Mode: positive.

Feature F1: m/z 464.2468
strong (>30%): 303.2105 [C23H27+] 321.2209 [C23H29O+] 464.2463 [C25H38NO5S+ (precursor)]
medium (5-30%): 88.9465 126.0217 [C2H8NO3S+] 240.8553 243.1892 277.1952 [C21H25+] 322.2250 339.2341 [C20H35O2S+] 446.2388
-> The ion is C25H38NO5S+. Likely class: Steroids and steroid derivatives. RT = 3.1 min

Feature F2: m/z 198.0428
strong (>30%): 108.0113 [C2H6NO2S+] 126.0219 [C2H8NO3S+] 152.0012 [C3H6NO4S+]
medium (5-30%): 88.0393 [C3H6NO2+]
weak (<5%): 70.0291 [C3H4NO+] 72.0811 198.0428 [C5H12NO5S+ (precursor)]
-> Ion C5H12NO5S+, likely [M+H]+ of C5H11NO5S; structure open. Likely class: Organic sulfonic acids and derivatives. RT = 0.4 min.
Possible structures for C5H11NO5S [M+H]+ (probability): CCOC(=O)NCCS(=O)(=O)O (in silico), p=17%; other, p=83%

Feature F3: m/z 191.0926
strong (>30%): 191.0927 [C9H11N4O+ (precursor)]
medium (5-30%): 125.0718 [C6H9N2O+] 149.0824 [C7H9N4+] 150.0660 [C7H8N3O+]
-> The ion is C9H11N4O+. RT = 11.7 min

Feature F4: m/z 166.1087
strong (>30%): 124.0870 [C6H10N3+] 125.0821 [C5H9N4+]
medium (5-30%): 83.0605 [C4H7N2+] 107.0603 [C6H7N2+] 125.0711 142.9670 148.0869 149.0823 [C7H9N4+]
weak (<5%): 59.0609 [C2H7N2+] 84.0445 125.0904
-> The ion is C7H12N5+. RT = 11.8 min

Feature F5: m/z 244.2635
strong (>30%): 244.2632 [C15H34NO+ (precursor)]
medium (5-30%): 57.0703 [C4H9+] 62.0604 [C2H8NO+] 71.0857 [C5H11+] 85.1012 [C6H13+]
-> Ion C15H34NO+, likely [M+H]+ of C15H33NO; structure open. RT = 5.2 min.
Possible structures for C15H33NO [M+H]+ (probability): 2-(tridecan-2-ylamino)ethanol, CCCCCCCCCCCC(C)NCCO, p=16%; other, p=84%

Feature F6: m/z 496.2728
strong (>30%): 126.0220 [C2H8NO3S+]
medium (5-30%): 175.1116 [C12H15O+] 208.0636 [C7H14NO4S+] 335.2372 [C24H31O+] 353.2462 371.2591 [C24H35O3+] 460.2529 [C26H38NO4S+] 478.2633 [C26H40NO5S+]
weak (<5%): 95.0856 107.0853 [C8H11+] 147.1172 159.1170 [C12H15+] 173.1322 279.3082
-> The ion is C26H42NO6S+. Likely class: Steroids and steroid derivatives. RT = 4.1 min

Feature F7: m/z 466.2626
strong (>30%): 126.0219 [C2H8NO3S+] 281.2263 [C21H29+] 323.2371 [C23H31O+] 448.2508 [C25H38NO4S+] 466.2616 [C25H40NO5S+ (precursor)]
medium (5-30%): 60.9523 81.0699 [C6H9+] 95.0854 [C7H11+] 99.0489 107.0854 [C8H11+] 107.1351 119.0851 [C9H11+] 121.1012 [C9H13+] 147.1161 [C11H15+] 156.0613 159.1174 [C12H15+] 161.1320 [C12H17+] 168.0158 173.1319 [C13H17+] 175.1481 [C13H19+] 185.1321 [C14H17+] 215.9809 227.1434 [C16H19O+] 241.9836 279.2083 299.2365 [C21H31O+]
-> The ion is C25H40NO5S+. Likely class: Steroids and steroid derivatives. RT = 3.3 min

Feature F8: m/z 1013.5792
strong (>30%): 126.0220 [C2H8NO3S+] 337.2526 462.2664 [C26H40NO4S+] 480.2775 [C26H42NO5S+]
medium (5-30%): 159.1167 [C12H15+] 161.1323 [C12H17+] 175.1482 [C13H19+] 199.1483 [C15H19+] 208.0647 [C7H14NO4S+] 319.2427 355.2625 [C24H35O2+] 463.2733 481.2824 534.1961
weak (<5%): 107.0853 147.1171 185.1318 209.1318 213.1636 498.2876
-> The ion is C52H89N2O13S2+. Another ion of the same compound would help confirm this. RT = 3.7 min

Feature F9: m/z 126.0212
strong (>30%): 108.0114 [C2H6NO2S+] 126.0220 [C2H8NO3S+ (precursor)]
medium (5-30%): 84.9598 102.9703
weak (<5%): 108.9954 120.9809
-> [M+H]+ of C2H7NO3S: Taurine, NCCS(=O)(=O)O, or an isomer much like it. Likely class: Organic sulfonic acids and derivatives. RT = 3.7 min.
Possible structures for C2H7NO3S [M+H]+ (probability): Taurine, NCCS(=O)(=O)O, p=48%; other, p=52%

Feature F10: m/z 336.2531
strong (>30%): 224.1285 [C12H18NO3+] 336.2532 [C20H34NO3+ (precursor)]
medium (5-30%): 80.9482
weak (<5%): 321.7601
-> The ion is C20H34NO3+. RT = 7.8 min

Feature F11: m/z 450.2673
strong (>30%): 126.0220 [C2H8NO3S+] 135.1168 [C10H15+] 147.1168 [C11H15+] 149.1327 [C11H17+] 161.1326 [C12H17+] 208.0639 [C7H14NO4S+] 325.2526 [C23H33O+] 450.2671 [C25H40NO4S+ (precursor)]
medium (5-30%): 81.0701 [C6H9+] 93.0700 [C7H9+] 95.0854 [C7H11+] 105.0698 [C8H9+] 107.0857 [C8H11+] 109.1014 [C8H13+] 119.0855 [C9H11+] 121.1013 [C9H13+] 133.1013 [C10H13+] 145.1009 [C11H13+] 159.1166 [C12H15+] 163.1117 [C11H15O+] 163.1479 [C12H19+] 173.1329 [C13H17+] 175.1117 [C12H15O+] 175.1479 [C13H19+] 177.1275 [C12H17O+] 187.1477 [C14H19+] 191.1425 [C13H19O+] 199.1482 [C15H19+] 201.1638 [C15H21+] 215.1434 [C15H19O+] 215.1796 [C16H23+] 229.1957 [C17H25+] 288.1254 302.1424 [C14H24NO4S+] 307.2414 [C23H31+] 314.1418 [C15H24NO4S+]
-> The ion is C25H40NO4S+. RT = 3.7 min

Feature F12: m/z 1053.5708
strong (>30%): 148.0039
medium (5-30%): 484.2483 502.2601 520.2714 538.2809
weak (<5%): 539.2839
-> The ion is C52H90N2NaO14S2+. Likely class: Steroids and steroid derivatives. RT = 3.7 min.
Possible structures for C26H45NO7S [2M+Na]+ (probability): taurohyocholic acid, CC(CCC(=O)NCCS(=O)(=O)O)C1CCC2C3C(O)C(O)C4CC(O)CCC4(C)C3CCC12C, p=13%; Taurocholic acid, CC(CCC(=O)NCCS(=O)(=O)O)C1CCC2C3C(O)CC4CC(O)CCC4(C)C3CC(O)C12C, p=7%; other, p=80%

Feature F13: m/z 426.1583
strong (>30%): 121.0648 [C8H9O+] 241.1221 [C16H17O2+] 273.1483 [C17H21O3+] 283.1329 [C18H19O3+]
medium (5-30%): 93.0700 [C7H9+] 126.0220 [C2H8NO3S+] 161.0597 [C10H9O2+] 163.0750 [C10H11O2+] 246.0800 [C10H16NO4S+] 255.1369 301.1431 [C18H21O4+] 408.1466 [C20H26NO6S+]
-> The ion is C20H28NO7S+. RT = 2.9 min

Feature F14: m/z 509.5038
strong (>30%): 254.2476 [C16H32NO+] 282.2786 [C18H36NO+]
medium (5-30%): 82.9218 85.0244 234.0388 253.2636 [C16H33N2+] 255.2492 271.2746 [C16H35N2O+] 283.2802 299.3045 310.3105 [C20H40NO+] 471.3102
weak (<5%): 58.9980 60.0837 80.9665
-> Ion C32H65N2O2+, likely [M+H]+ of C32H64N2O2; structure open. RT = 10.4 min.
Possible structures for C32H64N2O2 [M+H]+ (probability): N-[2-(tetradecanoylamino)ethyl]hexadecanamide, CCCCCCCCCCCCCCCC(=O)NCCNC(=O)CCCCCCCCCCCCC, p=50%; other, p=50%

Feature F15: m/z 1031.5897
strong (>30%): 126.0220 [C2H8NO3S+] 337.2524 462.2672 [C26H40NO4S+] 480.2779 [C26H42NO5S+]
medium (5-30%): 147.1169 [C11H15+] 159.1169 [C12H15+] 161.1325 [C12H17+] 173.1327 [C13H17+] 199.1482 [C15H19+] 208.0639 [C7H14NO4S+] 319.2419 355.2632 [C24H35O2+] 481.2806
weak (<5%): 121.1013 133.1011 145.1011 175.1119 175.1482 [C13H19+] 185.1327 [C14H17+] 209.1325 213.1636 [C16H21+] 227.1435 241.1587 300.1261 338.2557 450.2672 463.2698
-> The ion is C52H91N2O14S2+. Likely class: Steroids and steroid derivatives. RT = 3.7 min.
Possible structures for C26H45NO7S [2M+H]+ (probability): taurohyocholic acid, CC(CCC(=O)NCCS(=O)(=O)O)C1CCC2C3C(O)C(O)C4CC(O)CCC4(C)C3CCC12C, p=30%; other, p=70%

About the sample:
Mass spectrometer: Q Exactive
Run type: standard
Method: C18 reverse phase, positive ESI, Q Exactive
Study: ONR Primary Bile acids
Accession: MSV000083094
